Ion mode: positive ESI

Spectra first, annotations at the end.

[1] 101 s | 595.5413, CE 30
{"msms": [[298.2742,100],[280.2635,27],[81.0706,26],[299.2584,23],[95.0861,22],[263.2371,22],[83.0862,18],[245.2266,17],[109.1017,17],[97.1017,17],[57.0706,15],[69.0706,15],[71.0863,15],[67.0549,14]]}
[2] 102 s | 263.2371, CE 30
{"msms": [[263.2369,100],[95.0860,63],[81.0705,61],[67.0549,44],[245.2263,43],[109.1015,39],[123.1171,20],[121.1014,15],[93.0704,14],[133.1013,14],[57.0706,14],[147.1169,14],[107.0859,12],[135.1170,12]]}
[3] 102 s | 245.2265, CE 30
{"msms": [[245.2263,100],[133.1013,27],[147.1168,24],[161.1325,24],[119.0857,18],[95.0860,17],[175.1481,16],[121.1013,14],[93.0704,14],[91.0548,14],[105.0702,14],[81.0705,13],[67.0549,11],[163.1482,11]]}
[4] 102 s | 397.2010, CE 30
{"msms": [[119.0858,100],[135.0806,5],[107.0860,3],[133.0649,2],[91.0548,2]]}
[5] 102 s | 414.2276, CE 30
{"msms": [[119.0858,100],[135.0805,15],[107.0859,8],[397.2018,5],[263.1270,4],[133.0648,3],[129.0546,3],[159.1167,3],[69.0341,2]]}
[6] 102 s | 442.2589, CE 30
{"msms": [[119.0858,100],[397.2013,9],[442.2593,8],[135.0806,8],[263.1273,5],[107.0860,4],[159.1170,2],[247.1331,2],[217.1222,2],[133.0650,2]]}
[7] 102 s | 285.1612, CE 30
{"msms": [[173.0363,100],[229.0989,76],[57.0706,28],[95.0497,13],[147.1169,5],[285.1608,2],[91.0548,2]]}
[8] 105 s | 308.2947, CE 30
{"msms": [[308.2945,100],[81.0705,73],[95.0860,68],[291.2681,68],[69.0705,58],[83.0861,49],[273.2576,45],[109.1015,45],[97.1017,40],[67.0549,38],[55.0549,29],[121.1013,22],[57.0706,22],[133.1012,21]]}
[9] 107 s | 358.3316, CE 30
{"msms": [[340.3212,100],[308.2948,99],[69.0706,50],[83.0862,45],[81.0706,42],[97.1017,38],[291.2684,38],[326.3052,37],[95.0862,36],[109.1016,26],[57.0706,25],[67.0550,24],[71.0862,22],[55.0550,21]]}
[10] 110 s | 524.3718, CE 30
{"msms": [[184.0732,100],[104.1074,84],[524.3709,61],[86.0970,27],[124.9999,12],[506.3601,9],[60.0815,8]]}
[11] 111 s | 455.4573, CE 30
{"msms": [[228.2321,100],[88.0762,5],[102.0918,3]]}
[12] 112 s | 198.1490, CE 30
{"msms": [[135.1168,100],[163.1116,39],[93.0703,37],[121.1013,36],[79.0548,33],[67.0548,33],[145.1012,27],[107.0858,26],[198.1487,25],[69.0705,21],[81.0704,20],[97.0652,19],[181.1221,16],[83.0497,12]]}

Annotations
1 (595.5413): Ion formula probably C36H71N2O4+.
Assigned peaks: m/z 57.0706 C4H9+ | m/z 67.0549 C5H7+ | m/z 69.0706 C5H9+ | m/z 71.0863 C5H11+ | m/z 81.0706 C6H9+ | m/z 83.0862 C6H11+ | m/z 95.0861 C7H11+ | m/z 97.1017 C7H13+ | m/z 109.1017 C8H13+ | m/z 245.2266 C18H29+ | m/z 263.2371 C18H31O+ | m/z 280.2635 C18H34NO+ | m/z 298.2742 C18H36NO2+ | m/z 299.2584 C18H35O3+
2 (263.2371): Composition C18H31O+; not identified further. May be an in-source fragment of 1.
Assigned peaks: m/z 57.0706 C4H9+ | m/z 67.0549 C5H7+ | m/z 81.0705 C6H9+ | m/z 93.0704 C7H9+ | m/z 95.0860 C7H11+ | m/z 107.0859 C8H11+ | m/z 109.1015 C8H13+ | m/z 121.1014 C9H13+ | m/z 123.1171 C9H15+ | m/z 133.1013 C10H13+ | m/z 135.1170 C10H15+ | m/z 147.1169 C11H15+ | m/z 245.2263 C18H29+ loss of H2O | m/z 263.2369 C18H31O+ (precursor)
3 (245.2265): Composition C18H29+; not identified further.
Structure candidates for C18H30O [M+H-H2O]+, most likely first: octadeca-7,9,12,15-tetraen-6-ol, CCC=CCC=CCC=CC=CC(O)CCCCC 44% | octadeca-3,6,10,12-tetraen-9-ol, CCC=CCC=CCC(O)C=CC=CCCCCC 6% | octadeca-4,6,9,12-tetraen-3-ol, CCCCCC=CCC=CCC=CC=CC(O)CC 4% | not listed 46%
Assigned peaks: m/z 67.0549 C5H7+ | m/z 81.0705 C6H9+ | m/z 91.0548 C7H7+ | m/z 93.0704 C7H9+ | m/z 95.0860 C7H11+ | m/z 105.0702 C8H9+ | m/z 119.0857 C9H11+ | m/z 121.1013 C9H13+ | m/z 133.1013 C10H13+ | m/z 147.1168 C11H15+ loss of C7H14 | m/z 161.1325 C12H17+ loss of C6H12 | m/z 163.1482 C12H19+ loss of C6H10 | m/z 175.1481 C13H19+ loss of C5H10 | m/z 245.2263 C18H29+ (precursor)
4 (397.2010): Composition C24H29O5+; not identified further.
Assigned peaks: m/z 119.0858 C9H11+ | m/z 135.0806 C9H11O+
5 (414.2276): Composition C24H32NO5+; not identified further.
Assigned peaks: m/z 107.0859 C8H11+ | m/z 119.0858 C9H11+ | m/z 135.0805 C9H11O+ | m/z 397.2018 C24H29O5+ loss of NH3
6 (442.2589): The ion is best explained as C26H36NO5+.
Assigned peaks: m/z 119.0858 C9H11+ | m/z 135.0806 C9H11O+ | m/z 397.2013 C24H29O5+ loss of C2H7N | m/z 442.2593 C26H36NO5+ (precursor)
7 (285.1612): Likely formula C15H25O3P ([M+H]+, ion C15H26O3P+).
Structure candidates for C15H25O3P [M+H]+, most likely first: (2,4-ditert-butylphenoxy)-methylphosphinic acid, CC(C)(C)c1ccc(OP(C)(=O)O)c(C(C)(C)C)c1 32% | (2,4-ditert-butylphenyl) methyl hydrogen phosphite, COP(O)Oc1ccc(C(C)(C)C)cc1C(C)(C)C 18% | not listed 50%
Assigned peaks: m/z 57.0706 C4H9+ | m/z 147.1169 C11H15+ | m/z 173.0363 C7H10O3P+ | m/z 229.0989 C11H18O3P+ loss of C4H8 | m/z 285.1608 C15H26O3P+ (precursor)
8 (308.2947): Composition C20H38NO+; not identified further. May be an in-source fragment of 9.
Assigned peaks: m/z 55.0549 C4H7+ | m/z 57.0706 C4H9+ | m/z 67.0549 C5H7+ | m/z 69.0705 C5H9+ | m/z 81.0705 C6H9+ | m/z 83.0861 C6H11+ | m/z 95.0860 C7H11+ | m/z 97.1017 C7H13+ | m/z 109.1015 C8H13+ | m/z 121.1013 C9H13+ | m/z 133.1012 C10H13+ | m/z 308.2945 C20H38NO+ (precursor)
9 (358.3316): Composition C21H44NO3+; not identified further.
Assigned peaks: m/z 55.0550 C4H7+ | m/z 57.0706 C4H9+ | m/z 67.0550 C5H7+ | m/z 69.0706 C5H9+ | m/z 71.0862 C5H11+ | m/z 81.0706 C6H9+ | m/z 83.0862 C6H11+ | m/z 95.0862 C7H11+ | m/z 97.1017 C7H13+ | m/z 109.1016 C8H13+ | m/z 291.2684 C20H35O+ loss of CH9NO2 | m/z 340.3212 C21H42NO2+ loss of H2O
10 (524.3718): LPC 18:0, C26H54NO7P, [M+H]+; lysophosphatidylcholine by its class-specific fragments.
Assigned peaks: m/z 60.0815 C3H10N+ | m/z 86.0970 C5H12N+ | m/z 104.1074 C5H14NO+ | m/z 124.9999 C2H6O4P+ | m/z 184.0732 C5H15NO4P+ | m/z 524.3709 C26H55NO7P+ (precursor)
11 (455.4573): Composition C28H59N2O2+; not identified further.
Assigned peaks: m/z 88.0762 C4H10NO+ | m/z 228.2321 C14H30NO+
12 (198.1490): Composition C11H20NO2+; not identified further.
Assigned peaks: m/z 67.0548 C5H7+ | m/z 69.0705 C5H9+ | m/z 79.0548 C6H7+ | m/z 81.0704 C6H9+ | m/z 83.0497 C5H7O+ | m/z 93.0703 C7H9+ | m/z 97.0652 C6H9O+ | m/z 107.0858 C8H11+ loss of C3H9NO2 | m/z 121.1013 C9H13+ loss of C2H7NO2 | m/z 135.1168 C10H15+ loss of CH5NO2 | m/z 145.1012 C11H13+ loss of 2 H2O + NH3 | m/z 163.1116 C11H15O+ loss of H2O + NH3 | m/z 181.1221 C11H17O2+ loss of NH3 | m/z 198.1487 C11H20NO2+ (precursor)
